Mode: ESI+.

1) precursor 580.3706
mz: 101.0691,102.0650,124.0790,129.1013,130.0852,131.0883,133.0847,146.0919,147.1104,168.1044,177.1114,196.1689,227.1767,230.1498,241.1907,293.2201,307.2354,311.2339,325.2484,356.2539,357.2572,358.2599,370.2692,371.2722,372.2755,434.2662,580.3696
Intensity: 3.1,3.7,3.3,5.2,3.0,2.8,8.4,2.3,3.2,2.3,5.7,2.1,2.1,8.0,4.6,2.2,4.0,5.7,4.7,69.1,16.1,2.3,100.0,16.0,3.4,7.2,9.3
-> Not annotated. RT = 500 s

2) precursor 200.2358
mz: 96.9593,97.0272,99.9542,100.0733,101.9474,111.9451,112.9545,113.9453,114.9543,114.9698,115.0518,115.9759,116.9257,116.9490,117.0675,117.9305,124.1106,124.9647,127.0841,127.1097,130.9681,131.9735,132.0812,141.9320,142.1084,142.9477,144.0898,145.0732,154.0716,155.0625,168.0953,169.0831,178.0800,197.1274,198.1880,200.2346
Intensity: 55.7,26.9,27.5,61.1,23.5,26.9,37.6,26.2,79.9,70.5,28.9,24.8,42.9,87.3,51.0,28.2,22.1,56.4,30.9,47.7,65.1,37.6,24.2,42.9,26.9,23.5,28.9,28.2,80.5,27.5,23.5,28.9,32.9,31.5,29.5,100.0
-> No confident match or formula. RT = 537 s

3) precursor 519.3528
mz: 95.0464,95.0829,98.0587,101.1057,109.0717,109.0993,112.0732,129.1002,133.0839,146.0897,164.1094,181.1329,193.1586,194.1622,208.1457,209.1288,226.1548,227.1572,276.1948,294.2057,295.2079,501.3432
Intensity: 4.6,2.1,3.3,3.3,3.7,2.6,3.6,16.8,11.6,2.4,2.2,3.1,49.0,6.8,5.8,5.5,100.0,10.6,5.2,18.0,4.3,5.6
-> Ion C28H47N4O5+, likely [M+H]+ of C28H46N4O5; structure open. Likely class: Carboxylic acids and derivatives. Estimated probability 0.99. RT = 538 s.
Annotated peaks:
  m/z 501.3432 C28H45N4O4+
  m/z 294.2057 C17H28NO3+
  m/z 276.1948 C17H26NO2+
  m/z 193.1586 C13H21O+
  m/z 129.1002 C6H13N2O+
Possible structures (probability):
  0.43 CC(C)CCCCCC=CC=CC(=O)NC(C(=O)NC1CCCCNC(=O)C=CC(C)NC1=O)C(C)O as [M+H]+
  0.06 CC(C)CCCCCC=CC=CC(=O)NC(C(=O)NC1CC(O)CCNC(=O)CCC(C)NC1=O)C(C)O as [M+H-H2O]+
  0.51 not listed

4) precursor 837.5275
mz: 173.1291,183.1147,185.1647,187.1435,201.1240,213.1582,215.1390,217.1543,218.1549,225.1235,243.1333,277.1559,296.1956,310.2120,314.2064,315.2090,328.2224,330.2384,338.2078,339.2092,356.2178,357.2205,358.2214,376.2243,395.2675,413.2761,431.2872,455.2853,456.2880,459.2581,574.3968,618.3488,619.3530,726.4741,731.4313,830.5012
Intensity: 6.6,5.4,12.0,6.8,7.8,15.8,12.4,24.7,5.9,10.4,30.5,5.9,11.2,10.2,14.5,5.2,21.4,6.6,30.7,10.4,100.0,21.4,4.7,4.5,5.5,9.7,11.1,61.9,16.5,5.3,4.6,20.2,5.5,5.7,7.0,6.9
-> Not annotated. RT = 589 s

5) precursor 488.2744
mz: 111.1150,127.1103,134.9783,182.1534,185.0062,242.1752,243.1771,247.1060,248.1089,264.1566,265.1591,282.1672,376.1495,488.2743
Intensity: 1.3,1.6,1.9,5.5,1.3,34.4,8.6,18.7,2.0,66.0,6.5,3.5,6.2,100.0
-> Not annotated. RT = 659 s

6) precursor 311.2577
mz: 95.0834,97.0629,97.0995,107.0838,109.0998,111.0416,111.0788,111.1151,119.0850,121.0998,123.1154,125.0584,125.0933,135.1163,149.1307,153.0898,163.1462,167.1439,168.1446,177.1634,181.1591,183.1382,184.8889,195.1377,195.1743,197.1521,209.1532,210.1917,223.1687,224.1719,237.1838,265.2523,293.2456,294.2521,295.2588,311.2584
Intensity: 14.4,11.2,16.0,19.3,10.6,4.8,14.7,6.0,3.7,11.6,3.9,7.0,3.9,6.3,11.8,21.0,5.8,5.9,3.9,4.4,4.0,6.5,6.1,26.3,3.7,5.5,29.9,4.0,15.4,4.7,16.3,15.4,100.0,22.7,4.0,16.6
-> The ion is C19H35O3+. Estimated probability 1.00. RT = 689 s.
Annotated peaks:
  m/z 311.2584 C19H35O3+ precursor
  m/z 293.2456 C19H33O2+
  m/z 265.2523 C18H33O+
  m/z 237.1838 C15H25O2+
  m/z 223.1687 C14H23O2+
  m/z 209.1532 C13H21O2+
  m/z 197.1521 C12H21O2+
  m/z 195.1377 C12H19O2+
  m/z 183.1382 C11H19O2+
  m/z 177.1634 C13H21+
  m/z 163.1462 C12H19+
  m/z 153.0898 C9H13O2+
  m/z 149.1307 C11H17+
  m/z 135.1163 C10H15+
  m/z 125.0584 C7H9O2+
  m/z 121.0998 C9H13+
  m/z 111.1151 C8H15+
  m/z 111.0788 C7H11O+
  m/z 111.0416 C6H7O2+
  m/z 109.0998 C8H13+
  m/z 107.0838 C8H11+
  m/z 97.0995 C7H13+
  m/z 97.0629 C6H9O+
  m/z 95.0834 C7H11+

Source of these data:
Organism: Photorhabdus
Instrument: impact
Preparation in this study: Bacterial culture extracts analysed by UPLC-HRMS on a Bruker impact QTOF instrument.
Data set: Xenorhabdus Photorhabdus GoetheUni
Tags: Xenorhabdus, Photorhabus
MassIVE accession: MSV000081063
